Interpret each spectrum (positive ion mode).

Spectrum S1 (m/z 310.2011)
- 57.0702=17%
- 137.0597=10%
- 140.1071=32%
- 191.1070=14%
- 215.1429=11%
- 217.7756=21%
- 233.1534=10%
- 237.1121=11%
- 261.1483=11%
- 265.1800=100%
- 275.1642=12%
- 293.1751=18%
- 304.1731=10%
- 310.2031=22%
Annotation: Ion formula C17H28NO4+; adduct and structure open. Retention 19.4 min.
Peak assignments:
  310.2031 = precursor
  293.1751 = C17H25O4+ loss of NH3
  275.1642 = C17H23O3+ loss of H2O + NH3
  265.1800 = C16H25O3+ loss of CH3NO
  261.1483 = C16H21O3+ loss of CH7NO
  237.1121 = C13H17O4+ loss of C4H11N
  233.1534 = C15H21O2+ loss of C2H7NO2
  215.1429 = C15H19O+ loss of C2H9NO3
  191.1070 = C12H15O2+
  137.0597 = C8H9O2+
  57.0702 = C4H9+

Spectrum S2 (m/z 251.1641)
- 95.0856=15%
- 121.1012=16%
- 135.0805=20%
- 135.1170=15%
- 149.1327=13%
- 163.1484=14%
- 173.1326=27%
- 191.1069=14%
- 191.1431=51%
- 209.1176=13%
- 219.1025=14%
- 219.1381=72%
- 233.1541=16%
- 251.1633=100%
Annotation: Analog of Methyl jasmonate (CCC=CCC1C(=O)CCC1CC(=O)OC); mass difference +26.0157, +C2H2. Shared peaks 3, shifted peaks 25. That gives C15H22O3 ([M+H]+). The scaffold is a hypothesis. Retention 19.5 min.
Peak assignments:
  251.1633 = precursor
  233.1541 = C15H21O2+ loss of H2O
  219.1381 = C14H19O2+ loss of CH4O
  191.1431 = C13H19O+ loss of C2H4O2
  191.1069 = C12H15O2+ loss of C3H8O
  173.1326 = C13H17+ loss of C2H6O3
  149.1327 = C11H17+
  135.1170 = C10H15+
  135.0805 = C9H11O+
  121.1012 = C9H13+
  95.0856 = C7H11+

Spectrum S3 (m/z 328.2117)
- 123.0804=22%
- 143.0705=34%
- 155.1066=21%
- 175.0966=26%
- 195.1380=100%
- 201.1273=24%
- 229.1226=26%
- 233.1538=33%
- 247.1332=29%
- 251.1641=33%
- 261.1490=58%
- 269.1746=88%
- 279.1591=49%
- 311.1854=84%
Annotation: Ion formula C17H30NO5+; adduct and structure open. Retention 19.5 min.
Peak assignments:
  311.1854 = C17H27O5+ loss of NH3
  279.1591 = C16H23O4+ loss of CH7NO
  269.1746 = C15H25O4+ loss of C2H5NO
  261.1490 = C16H21O3+ loss of CH9NO2
  251.1641 = C15H23O3+ loss of C2H7NO2
  247.1332 = C15H19O3+ loss of C2H11NO2
  233.1538 = C15H21O2+ loss of C2H9NO3
  229.1226 = C15H17O2+ loss of C2H13NO3
  201.1273 = C14H17O+
  195.1380 = C12H19O2+
  175.0966 = C8H15O4+
  155.1066 = C9H15O2+
  143.0705 = C7H11O3+
  123.0804 = C8H11O+

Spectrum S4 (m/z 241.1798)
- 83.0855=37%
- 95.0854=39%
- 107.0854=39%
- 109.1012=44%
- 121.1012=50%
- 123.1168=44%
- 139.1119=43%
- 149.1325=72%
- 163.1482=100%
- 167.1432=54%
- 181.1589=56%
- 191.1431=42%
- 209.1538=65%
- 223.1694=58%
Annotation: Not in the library, but it fragments like Methyl jasmonate (CCC=CCC1C(=O)CCC1CC(=O)OC) offset by +16.0313 = +CH4. 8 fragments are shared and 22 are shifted. That gives C14H24O3 ([M+H]+). Treat the relationship as a lead only. Retention 19.5 min.
Peak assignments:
  223.1694 = C14H23O2+ loss of H2O
  209.1538 = C13H21O2+ loss of CH4O
  191.1431 = C13H19O+ loss of CH6O2
  181.1589 = C12H21O+ loss of C2H4O2
  167.1432 = C11H19O+ loss of C3H6O2
  163.1482 = C12H19+ loss of C2H6O3
  149.1325 = C11H17+ loss of C3H8O3
  139.1119 = C9H15O+
  123.1168 = C9H15+
  121.1012 = C9H13+
  109.1012 = C8H13+
  107.0854 = C8H11+
  95.0854 = C7H11+
  83.0855 = C6H11+

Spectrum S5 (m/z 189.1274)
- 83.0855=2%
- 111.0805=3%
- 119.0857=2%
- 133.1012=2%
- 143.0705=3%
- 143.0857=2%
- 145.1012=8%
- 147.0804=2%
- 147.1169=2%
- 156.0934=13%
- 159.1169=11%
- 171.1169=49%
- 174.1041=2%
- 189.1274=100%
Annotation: Ion formula C13H17O+; adduct and structure open. Retention 19.5 min.
Peak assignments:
  189.1274 = precursor
  171.1169 = C13H15+ loss of H2O
  159.1169 = C12H15+ loss of CH2O
  156.0934 = C12H12+•
  147.1169 = C11H15+ loss of C2H2O
  147.0804 = C10H11O+ loss of C3H6
  145.1012 = C11H13+ loss of C2H4O
  143.0857 = C11H11+ loss of C2H6O
  111.0805 = C7H11O+ loss of C6H6

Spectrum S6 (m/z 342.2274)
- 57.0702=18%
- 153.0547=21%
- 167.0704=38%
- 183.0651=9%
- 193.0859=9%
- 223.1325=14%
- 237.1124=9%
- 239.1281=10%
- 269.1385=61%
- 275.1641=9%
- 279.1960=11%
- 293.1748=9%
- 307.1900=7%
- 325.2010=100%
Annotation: C18H32NO5+; most likely C18H28O5 as [M+NH4]+. No structure assigned. Retention 19.6 min.
Peak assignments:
  325.2010 = C18H29O5+ loss of NH3
  307.1900 = C18H27O4+ loss of H2O + NH3
  293.1748 = C17H25O4+ loss of CH7NO
  279.1960 = C17H27O3+ loss of CH5NO2
  275.1641 = C17H23O3+ loss of CH9NO2
  269.1385 = C14H21O5+ loss of C4H11N
  239.1281 = C13H19O4+
  223.1325 = C13H19O3+
  183.0651 = C9H11O4+
  167.0704 = C9H11O3+
  153.0547 = C8H9O3+
  57.0702 = C4H9+

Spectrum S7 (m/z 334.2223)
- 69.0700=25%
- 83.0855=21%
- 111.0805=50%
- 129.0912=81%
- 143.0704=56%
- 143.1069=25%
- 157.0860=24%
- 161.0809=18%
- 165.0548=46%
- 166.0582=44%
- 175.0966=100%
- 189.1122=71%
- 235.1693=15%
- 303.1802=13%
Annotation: C16H32NO6+; most likely C16H28O6 as [M+NH4]+. No structure assigned. Retention 19.7 min.
Peak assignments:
  303.1802 = C15H27O6+ loss of CH5N
  235.1693 = C15H23O2+ loss of CH9NO4
  189.1122 = C9H17O4+
  175.0966 = C8H15O4+
  165.0548 = C9H9O3+
  161.0809 = C7H13O4+
  157.0860 = C8H13O3+
  143.1069 = C8H15O2+
  143.0704 = C7H11O3+
  129.0912 = C7H13O2+
  111.0805 = C7H11O+
  83.0855 = C6H11+
  69.0700 = C5H9+

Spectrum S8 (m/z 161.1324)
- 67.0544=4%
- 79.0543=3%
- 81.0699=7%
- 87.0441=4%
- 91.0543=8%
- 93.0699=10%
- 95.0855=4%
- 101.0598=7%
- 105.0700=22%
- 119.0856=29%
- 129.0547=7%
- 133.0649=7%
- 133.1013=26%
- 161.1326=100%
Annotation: Ion formula C12H17+; adduct and structure open. Retention 19.7 min.
Peak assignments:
  161.1326 = precursor
  133.1013 = C10H13+ loss of C2H4
  119.0856 = C9H11+ loss of C3H6
  105.0700 = C8H9+ loss of C4H8
  95.0855 = C7H11+ loss of C5H6
  93.0699 = C7H9+ loss of C5H8
  91.0543 = C7H7+ loss of C5H10
  81.0699 = C6H9+ loss of C6H8
  79.0543 = C6H7+ loss of C6H10
  67.0544 = C5H7+ loss of C7H10

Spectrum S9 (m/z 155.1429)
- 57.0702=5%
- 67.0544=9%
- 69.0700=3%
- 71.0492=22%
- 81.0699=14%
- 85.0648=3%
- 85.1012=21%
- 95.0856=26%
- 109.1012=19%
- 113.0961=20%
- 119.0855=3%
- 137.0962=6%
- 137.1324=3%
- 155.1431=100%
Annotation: Ion formula C10H19O+; adduct and structure open. Retention 19.8 min.
Peak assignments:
  155.1431 = precursor
  137.1324 = C10H17+ loss of H2O
  113.0961 = C7H13O+ loss of C3H6
  109.1012 = C8H13+ loss of C2H6O
  95.0856 = C7H11+ loss of C3H8O
  85.1012 = C6H13+ loss of C4H6O
  85.0648 = C5H9O+ loss of C5H10
  81.0699 = C6H9+ loss of C4H10O
  71.0492 = C4H7O+ loss of C6H12
  69.0700 = C5H9+ loss of C5H10O
  67.0544 = C5H7+ loss of C5H12O
  57.0702 = C4H9+ loss of C6H10O

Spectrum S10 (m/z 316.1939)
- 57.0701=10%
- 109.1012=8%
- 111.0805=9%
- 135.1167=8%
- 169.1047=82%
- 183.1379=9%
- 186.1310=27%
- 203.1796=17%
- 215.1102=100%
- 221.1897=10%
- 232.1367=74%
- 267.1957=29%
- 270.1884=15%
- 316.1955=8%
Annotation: C16H30NO3S+; most likely C16H29NO3S as [M+H]+. No structure assigned. Retention 19.8 min.
Peak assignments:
  316.1955 = precursor
  270.1884 = C15H28NOS+ loss of CH2O2
  267.1957 = C16H27O3+ loss of H3NS
  232.1367 = C11H22NO2S+ loss of C5H8O
  221.1897 = C15H25O+ loss of CH5NO2S
  215.1102 = C11H19O2S+
  203.1796 = C15H23+
  186.1310 = C10H20NS+
  183.1379 = C11H19O2+
  169.1047 = C10H17S+
  135.1167 = C10H15+
  111.0805 = C7H11O+
  109.1012 = C8H13+
  57.0701 = C4H9+

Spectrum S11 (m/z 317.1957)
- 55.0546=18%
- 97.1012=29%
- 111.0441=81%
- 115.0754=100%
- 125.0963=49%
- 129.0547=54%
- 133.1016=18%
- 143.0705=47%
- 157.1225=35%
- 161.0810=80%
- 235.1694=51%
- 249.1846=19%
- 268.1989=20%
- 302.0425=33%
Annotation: C16H29O6+; most likely C16H28O6 as [M+H]+. No structure assigned. Retention 19.8 min.
Peak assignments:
  235.1694 = C15H23O2+ loss of CH6O4
  161.0810 = C7H13O4+
  157.1225 = C9H17O2+
  143.0705 = C7H11O3+
  133.1016 = C10H13+
  129.0547 = C6H9O3+
  125.0963 = C8H13O+
  115.0754 = C6H11O2+
  111.0441 = C6H7O2+
  97.1012 = C7H13+
  55.0546 = C4H7+

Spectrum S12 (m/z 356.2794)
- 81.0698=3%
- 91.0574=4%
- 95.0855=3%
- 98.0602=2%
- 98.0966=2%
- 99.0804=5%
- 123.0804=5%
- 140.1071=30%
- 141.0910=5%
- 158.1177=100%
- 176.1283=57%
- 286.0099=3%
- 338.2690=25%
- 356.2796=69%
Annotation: Ion formula C20H38NO4+; adduct and structure open. Retention 19.9 min.
Peak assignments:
  356.2796 = precursor
  338.2690 = C20H36NO3+ loss of H2O
  176.1283 = C8H18NO3+
  158.1177 = C8H16NO2+
  141.0910 = C8H13O2+
  140.1071 = C8H14NO+
  123.0804 = C8H11O+
  99.0804 = C6H11O+

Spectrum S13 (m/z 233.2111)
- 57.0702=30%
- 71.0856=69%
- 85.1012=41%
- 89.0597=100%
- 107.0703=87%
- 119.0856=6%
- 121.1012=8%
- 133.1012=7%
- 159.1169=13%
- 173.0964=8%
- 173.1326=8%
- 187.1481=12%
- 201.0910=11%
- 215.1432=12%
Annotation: C13H29O3+; most likely C13H28O3 as [M+H]+. No structure assigned. Retention 20.0 min.
Peak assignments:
  121.1012 = C9H13+
  107.0703 = C4H11O3+
  85.1012 = C6H13+
  71.0856 = C5H11+
  57.0702 = C4H9+
Possible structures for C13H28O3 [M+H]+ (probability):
  0.33 2-(2-nonoxyethoxy)ethanol, CCCCCCCCCOCCOCCO
  0.03 2-[2-(7-methyloctoxy)ethoxy]ethanol, CC(C)CCCCCCOCCOCCO
  0.64 not listed

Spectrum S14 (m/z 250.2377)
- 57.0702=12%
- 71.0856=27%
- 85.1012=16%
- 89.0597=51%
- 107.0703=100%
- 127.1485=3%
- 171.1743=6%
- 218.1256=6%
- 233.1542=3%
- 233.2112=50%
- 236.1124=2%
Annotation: C13H32NO3+; most likely C13H28O3 as [M+NH4]+. No structure assigned. Class: Organooxygen compounds. Retention 20.0 min.
Peak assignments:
  233.2112 = C13H29O3+ loss of NH3
  171.1743 = C11H23O+ loss of C2H9NO2
  107.0703 = C4H11O3+
  85.1012 = C6H13+
  71.0856 = C5H11+
  57.0702 = C4H9+
Possible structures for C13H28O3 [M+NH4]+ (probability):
  0.41 2-(2-nonoxyethoxy)ethanol, CCCCCCCCCOCCOCCO
  0.09 2-[2-(7-methyloctoxy)ethoxy]ethanol, CC(C)CCCCCCOCCOCCO
  0.04 2-[2-(6-methyloctoxy)ethoxy]ethanol, CCC(C)CCCCCOCCOCCO
  0.46 not listed

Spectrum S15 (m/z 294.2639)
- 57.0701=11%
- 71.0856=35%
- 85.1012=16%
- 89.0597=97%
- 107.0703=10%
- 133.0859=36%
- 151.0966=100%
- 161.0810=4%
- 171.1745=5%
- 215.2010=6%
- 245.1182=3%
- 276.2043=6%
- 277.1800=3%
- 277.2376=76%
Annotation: C15H36NO4+; most likely C15H32O4 as [M+NH4]+. No structure assigned. Retention 20.0 min.
Peak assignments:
  277.2376 = C15H33O4+ loss of NH3
  215.2010 = C13H27O2+ loss of C2H9NO2
  151.0966 = C6H15O4+
  107.0703 = C4H11O3+
  85.1012 = C6H13+
  71.0856 = C5H11+
  57.0701 = C4H9+
Possible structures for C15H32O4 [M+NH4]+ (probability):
  0.43 2-[2-(2-nonoxyethoxy)ethoxy]ethanol, CCCCCCCCCOCCOCCOCCO
  0.03 2-[2-[2-(6-methyloctoxy)ethoxy]ethoxy]ethanol, CCC(C)CCCCCOCCOCCOCCO
  0.54 not listed

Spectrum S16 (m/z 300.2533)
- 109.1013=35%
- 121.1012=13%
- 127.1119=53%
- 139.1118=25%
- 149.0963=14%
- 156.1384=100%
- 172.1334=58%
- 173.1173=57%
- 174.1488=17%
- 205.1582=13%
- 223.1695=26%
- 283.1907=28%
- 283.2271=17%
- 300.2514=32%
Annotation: Ion formula C17H34NO3+; adduct and structure open. Retention 20.0 min.
Peak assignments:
  300.2514 = precursor
  283.2271 = C17H31O3+ loss of NH3
  223.1695 = C14H23O2+ loss of C3H11NO
  205.1582 = C14H21O+ loss of C3H13NO2
  174.1488 = C9H20NO2+
  173.1173 = C9H17O3+
  172.1334 = C9H18NO2+
  156.1384 = C9H18NO+
  149.0963 = C10H13O+
  139.1118 = C9H15O+
  127.1119 = C8H15O+
  121.1012 = C9H13+
  109.1013 = C8H13+

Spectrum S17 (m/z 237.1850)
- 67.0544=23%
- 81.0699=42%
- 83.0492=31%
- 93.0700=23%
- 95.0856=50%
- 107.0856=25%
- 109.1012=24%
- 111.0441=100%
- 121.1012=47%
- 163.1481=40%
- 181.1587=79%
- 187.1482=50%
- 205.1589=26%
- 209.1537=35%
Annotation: Ion formula C15H25O2+; adduct and structure open. Retention 20.2 min.
Peak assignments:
  209.1537 = C13H21O2+ loss of C2H4
  205.1589 = C14H21O+ loss of CH4O
  187.1482 = C14H19+ loss of CH6O2
  181.1587 = C12H21O+ loss of C3H4O
  163.1481 = C12H19+ loss of C3H6O2
  121.1012 = C9H13+
  111.0441 = C6H7O2+
  109.1012 = C8H13+
  107.0856 = C8H11+
  95.0856 = C7H11+
  93.0700 = C7H9+
  83.0492 = C5H7O+
  81.0699 = C6H9+
  67.0544 = C5H7+

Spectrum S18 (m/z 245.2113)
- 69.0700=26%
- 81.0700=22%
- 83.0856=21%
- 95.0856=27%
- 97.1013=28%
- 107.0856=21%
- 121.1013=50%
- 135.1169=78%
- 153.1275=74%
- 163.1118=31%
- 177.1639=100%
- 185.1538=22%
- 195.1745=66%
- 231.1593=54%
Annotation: C14H29O3+; most likely C14H28O3 as [M+H]+. No structure assigned. Retention 20.3 min.
Peak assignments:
  195.1745 = C13H23O+ loss of CH6O2
  185.1538 = C11H21O2+ loss of C3H8O
  177.1639 = C13H21+ loss of CH8O3
  121.1013 = C9H13+
  107.0856 = C8H11+
  97.1013 = C7H13+
  95.0856 = C7H11+
  83.0856 = C6H11+
  81.0700 = C6H9+
  69.0700 = C5H9+

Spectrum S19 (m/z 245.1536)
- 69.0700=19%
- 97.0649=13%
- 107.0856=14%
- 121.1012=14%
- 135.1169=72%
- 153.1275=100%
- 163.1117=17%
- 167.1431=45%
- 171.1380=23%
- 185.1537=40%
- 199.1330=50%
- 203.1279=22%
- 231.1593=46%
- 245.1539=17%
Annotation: Ion formula C16H21O2+; adduct and structure open. Retention 20.4 min.
Peak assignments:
  245.1539 = precursor
  163.1117 = C11H15O+ loss of C5H6O
  153.1275 = C10H17O+ loss of C6H4O
  135.1169 = C10H15+
  121.1012 = C9H13+
  107.0856 = C8H11+
  97.0649 = C6H9O+
  69.0700 = C5H9+

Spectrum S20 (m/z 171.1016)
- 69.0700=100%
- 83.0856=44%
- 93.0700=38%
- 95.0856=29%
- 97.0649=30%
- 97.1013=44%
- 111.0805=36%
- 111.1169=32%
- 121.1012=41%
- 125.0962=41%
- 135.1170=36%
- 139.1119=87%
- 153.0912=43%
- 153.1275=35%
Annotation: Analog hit: Allyl hexanoate | C=CCOC(=O)CCCCC | [M+H]+ | delta +13.9793 | +O -H2. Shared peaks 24, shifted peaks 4. Ion C9H15O3+, neutral C9H14O3. The link is tentative. Retention 20.4 min.
Peak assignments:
  153.0912 = C9H13O2+ loss of H2O
  125.0962 = C8H13O+ loss of CH2O2
  111.0805 = C7H11O+ loss of C2H4O2
  97.1013 = C7H13+ loss of C2H2O3
  97.0649 = C6H9O+ loss of C3H6O2
  95.0856 = C7H11+ loss of C2H4O3
  93.0700 = C7H9+ loss of C2H6O3
  83.0856 = C6H11+ loss of C3H4O3
  69.0700 = C5H9+

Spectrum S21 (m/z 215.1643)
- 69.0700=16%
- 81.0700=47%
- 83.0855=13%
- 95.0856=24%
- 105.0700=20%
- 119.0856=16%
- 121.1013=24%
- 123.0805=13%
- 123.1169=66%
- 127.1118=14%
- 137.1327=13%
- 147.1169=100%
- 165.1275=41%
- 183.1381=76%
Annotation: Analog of FA 12:2;O2; mass difference -13.9793, +H2 -O. 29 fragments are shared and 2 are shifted. Formula C12H22O3, [M+H]+. Probably a carbonyl reduced to CH2; the site is not known. The formula is firmer than the structure. Retention 20.5 min.
Peak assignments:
  183.1381 = C11H19O2+ loss of CH4O
  165.1275 = C11H17O+ loss of CH6O2
  147.1169 = C11H15+ loss of CH8O3
  137.1327 = C10H17+ loss of C2H6O3
  127.1118 = C8H15O+ loss of C4H8O2
  123.1169 = C9H15+ loss of C3H8O3
  121.1013 = C9H13+ loss of C3H10O3
  119.0856 = C9H11+ loss of C3H12O3
  105.0700 = C8H9+
  95.0856 = C7H11+
  83.0855 = C6H11+
  81.0700 = C6H9+
  69.0700 = C5H9+

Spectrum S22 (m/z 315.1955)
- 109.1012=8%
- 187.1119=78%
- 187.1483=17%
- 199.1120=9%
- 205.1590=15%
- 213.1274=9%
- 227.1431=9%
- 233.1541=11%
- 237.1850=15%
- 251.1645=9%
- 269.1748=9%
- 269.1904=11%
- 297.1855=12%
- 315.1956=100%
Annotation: Ion formula C20H27O3+; adduct and structure open. Retention 20.5 min.
Peak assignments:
  315.1956 = precursor
  297.1855 = C20H25O2+ loss of H2O
  269.1904 = C19H25O+ loss of CH2O2
  251.1645 = C15H23O3+ loss of C5H4
  233.1541 = C15H21O2+ loss of C5H6O
  227.1431 = C16H19O+ loss of C4H8O2
  213.1274 = C15H17O+
  205.1590 = C14H21O+
  199.1120 = C14H15O+
  187.1483 = C14H19+
  187.1119 = C13H15O+
  109.1012 = C8H13+

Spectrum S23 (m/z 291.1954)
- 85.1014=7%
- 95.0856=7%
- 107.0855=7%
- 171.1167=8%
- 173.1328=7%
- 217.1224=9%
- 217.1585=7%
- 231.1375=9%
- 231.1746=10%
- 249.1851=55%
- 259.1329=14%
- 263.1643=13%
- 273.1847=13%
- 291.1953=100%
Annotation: Ion formula C18H27O3+; adduct and structure open. Retention 20.5 min.
Peak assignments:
  291.1953 = precursor
  273.1847 = C18H25O2+ loss of H2O
  263.1643 = C16H23O3+ loss of C2H4
  249.1851 = C16H25O2+ loss of C2H2O
  231.1746 = C16H23O+ loss of C2H4O2
  231.1375 = C15H19O2+ loss of C3H8O
  217.1585 = C15H21O+ loss of C3H6O2
  217.1224 = C14H17O2+ loss of C4H10O
  173.1328 = C13H17+
  171.1167 = C13H15+
  107.0855 = C8H11+
  95.0856 = C7H11+
  85.1014 = C6H13+

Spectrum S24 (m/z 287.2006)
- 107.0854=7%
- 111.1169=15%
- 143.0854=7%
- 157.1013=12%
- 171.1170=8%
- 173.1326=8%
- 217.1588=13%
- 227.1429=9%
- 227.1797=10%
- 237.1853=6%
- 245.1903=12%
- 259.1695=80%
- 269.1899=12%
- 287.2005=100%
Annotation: Ion formula C19H27O2+; adduct and structure open. Retention 20.5 min.
Peak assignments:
  287.2005 = precursor
  269.1899 = C19H25O+ loss of H2O
  259.1695 = C17H23O2+ loss of C2H4
  245.1903 = C17H25O+ loss of C2H2O
  237.1853 = C15H25O2+ loss of C4H2
  227.1797 = C17H23+ loss of C2H4O2
  227.1429 = C16H19O+ loss of C3H8O
  217.1588 = C15H21O+ loss of C4H6O
  173.1326 = C13H17+
  171.1170 = C13H15+
  157.1013 = C12H13+
  143.0854 = C11H11+
  111.1169 = C8H15+
  107.0854 = C8H11+

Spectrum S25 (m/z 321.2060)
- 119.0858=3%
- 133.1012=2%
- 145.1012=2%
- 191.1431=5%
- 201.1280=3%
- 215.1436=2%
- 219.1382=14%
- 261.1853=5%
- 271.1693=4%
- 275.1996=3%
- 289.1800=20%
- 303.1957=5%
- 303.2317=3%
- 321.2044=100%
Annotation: Ion formula C19H29O4+; adduct and structure open. Retention 20.6 min.
Peak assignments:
  321.2044 = precursor
  303.1957 = C19H27O3+ loss of H2O
  289.1800 = C18H25O3+ loss of CH4O
  271.1693 = C18H23O2+ loss of CH6O2
  261.1853 = C17H25O2+ loss of C2H4O2
  219.1382 = C14H19O2+
  215.1436 = C15H19O+
  201.1280 = C14H17O+
  191.1431 = C13H19O+
  145.1012 = C11H13+
  133.1012 = C10H13+
  119.0858 = C9H11+

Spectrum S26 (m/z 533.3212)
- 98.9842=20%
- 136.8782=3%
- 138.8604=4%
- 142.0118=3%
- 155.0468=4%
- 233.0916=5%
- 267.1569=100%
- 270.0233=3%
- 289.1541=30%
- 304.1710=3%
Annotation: Not annotated. Retention 20.6 min.

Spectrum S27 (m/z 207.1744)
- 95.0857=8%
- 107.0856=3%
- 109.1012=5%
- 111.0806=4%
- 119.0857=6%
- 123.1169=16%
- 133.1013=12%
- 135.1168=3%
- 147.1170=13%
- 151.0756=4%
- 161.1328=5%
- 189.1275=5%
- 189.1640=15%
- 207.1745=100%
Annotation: Ion formula C14H23O+; adduct and structure open. Retention 20.6 min.
Peak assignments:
  207.1745 = precursor
  189.1640 = C14H21+ loss of H2O
  161.1328 = C12H17+ loss of C2H6O
  147.1170 = C11H15+ loss of C3H8O
  135.1168 = C10H15+ loss of C4H8O
  133.1013 = C10H13+ loss of C4H10O
  123.1169 = C9H15+ loss of C5H8O
  119.0857 = C9H11+ loss of C5H12O
  111.0806 = C7H11O+ loss of C7H12
  109.1012 = C8H13+ loss of C6H10O
  107.0856 = C8H11+
  95.0857 = C7H11+

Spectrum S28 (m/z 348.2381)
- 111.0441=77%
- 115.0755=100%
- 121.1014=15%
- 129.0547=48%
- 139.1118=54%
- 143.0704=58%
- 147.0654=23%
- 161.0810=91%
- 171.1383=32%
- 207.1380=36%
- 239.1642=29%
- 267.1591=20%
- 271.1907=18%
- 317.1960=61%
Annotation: C17H34NO6+; most likely C17H30O6 as [M+NH4]+. No structure assigned. Retention 20.7 min.
Peak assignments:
  317.1960 = C16H29O6+ loss of CH5N
  271.1907 = C15H27O4+ loss of C2H7NO2
  267.1591 = C15H23O4+ loss of C2H11NO2
  239.1642 = C14H23O3+
  171.1383 = C10H19O2+
  161.0810 = C7H13O4+
  147.0654 = C6H11O4+
  143.0704 = C7H11O3+
  139.1118 = C9H15O+
  129.0547 = C6H9O3+
  121.1014 = C9H13+
  115.0755 = C6H11O2+
  111.0441 = C6H7O2+

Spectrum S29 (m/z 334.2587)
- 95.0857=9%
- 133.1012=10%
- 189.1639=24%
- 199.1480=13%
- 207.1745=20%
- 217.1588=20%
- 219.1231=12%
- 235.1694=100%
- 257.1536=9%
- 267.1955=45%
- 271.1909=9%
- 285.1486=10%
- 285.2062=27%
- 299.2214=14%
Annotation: C17H36NO5+; most likely C17H32O5 as [M+NH4]+. No structure assigned. Retention 20.9 min.
Peak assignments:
  299.2214 = C17H31O4+ loss of H2O + NH3
  285.2062 = C16H29O4+ loss of CH7NO
  271.1909 = C15H27O4+ loss of C2H9NO
  267.1955 = C16H27O3+ loss of CH9NO2
  235.1694 = C15H23O2+ loss of C2H13NO3
  219.1231 = C10H19O5+
  217.1588 = C15H21O+
  207.1745 = C14H23O+
  189.1639 = C14H21+
  133.1012 = C10H13+
  95.0857 = C7H11+

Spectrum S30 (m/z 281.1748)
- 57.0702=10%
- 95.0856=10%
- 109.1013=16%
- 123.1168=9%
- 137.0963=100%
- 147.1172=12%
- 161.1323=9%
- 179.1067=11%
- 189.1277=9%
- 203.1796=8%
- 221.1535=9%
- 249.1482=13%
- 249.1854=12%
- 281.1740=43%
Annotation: Ion formula C16H25O4+; adduct and structure open. Retention 20.9 min.
Peak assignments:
  281.1740 = precursor
  249.1482 = C15H21O3+ loss of CH4O
  221.1535 = C14H21O2+ loss of C2H4O2
  203.1796 = C15H23+ loss of CH2O4
  189.1277 = C13H17O+ loss of C3H8O3
  179.1067 = C11H15O2+
  161.1323 = C12H17+
  147.1172 = C11H15+
  137.0963 = C9H13O+
  123.1168 = C9H15+
  109.1013 = C8H13+
  95.0856 = C7H11+
  57.0702 = C4H9+

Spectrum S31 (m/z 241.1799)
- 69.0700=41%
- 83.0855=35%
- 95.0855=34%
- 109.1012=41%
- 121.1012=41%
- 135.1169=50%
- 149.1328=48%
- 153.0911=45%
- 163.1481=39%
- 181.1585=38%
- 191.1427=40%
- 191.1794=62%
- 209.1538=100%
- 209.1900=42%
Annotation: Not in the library, but it fragments like FA 14:1 offset by +13.9793 = +O -H2. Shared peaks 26, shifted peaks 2. Ion C14H25O3+, neutral C14H24O3. The scaffold is a hypothesis. Retention 21.0 min.
Peak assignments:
  153.0911 = C9H13O2+ loss of C5H12O
  149.1328 = C11H17+ loss of C3H8O3
  135.1169 = C10H15+
  121.1012 = C9H13+
  109.1012 = C8H13+
  95.0855 = C7H11+
  83.0855 = C6H11+
  69.0700 = C5H9+

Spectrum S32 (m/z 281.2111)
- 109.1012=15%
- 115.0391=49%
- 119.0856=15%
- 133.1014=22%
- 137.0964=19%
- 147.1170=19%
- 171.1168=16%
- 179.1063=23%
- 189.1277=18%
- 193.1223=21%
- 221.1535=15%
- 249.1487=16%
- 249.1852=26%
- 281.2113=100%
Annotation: Ion formula C17H29O3+; adduct and structure open. Retention 21.0 min.
Peak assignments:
  281.2113 = precursor
  249.1852 = C16H25O2+ loss of CH4O
  221.1535 = C14H21O2+ loss of C3H8O
  193.1223 = C12H17O2+ loss of C5H12O
  179.1063 = C11H15O2+
  147.1170 = C11H15+
  137.0964 = C9H13O+
  133.1014 = C10H13+
  119.0856 = C9H11+
  115.0391 = C5H7O3+
  109.1012 = C8H13+

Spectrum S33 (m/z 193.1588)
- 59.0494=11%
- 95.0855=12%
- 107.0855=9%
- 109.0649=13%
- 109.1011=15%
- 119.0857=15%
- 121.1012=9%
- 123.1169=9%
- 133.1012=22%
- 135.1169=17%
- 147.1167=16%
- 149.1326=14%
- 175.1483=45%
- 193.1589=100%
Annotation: Ion formula C13H21O+; adduct and structure open. Retention 21.0 min.
Peak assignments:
  193.1589 = precursor
  175.1483 = C13H19+ loss of H2O
  149.1326 = C11H17+ loss of C2H4O
  147.1167 = C11H15+ loss of C2H6O
  135.1169 = C10H15+ loss of C3H6O
  133.1012 = C10H13+ loss of C3H8O
  123.1169 = C9H15+ loss of C4H6O
  121.1012 = C9H13+ loss of C4H8O
  119.0857 = C9H11+ loss of C4H10O
  109.1011 = C8H13+ loss of C5H8O
  109.0649 = C7H9O+ loss of C6H12
  107.0855 = C8H11+ loss of C5H10O
  95.0855 = C7H11+ loss of C6H10O
  59.0494 = C3H7O+

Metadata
Listed for the study as a whole: Synechococcus, environmental samples
MS platform: Q Exactive HF
Preparation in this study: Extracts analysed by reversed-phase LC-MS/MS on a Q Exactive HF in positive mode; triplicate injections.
Method: positive mode LC-MS/MS, Q Exactive HF
Study: DOM Interlab-LCMS 2021 - Lab24
Keywords: InterLab Study, DOM
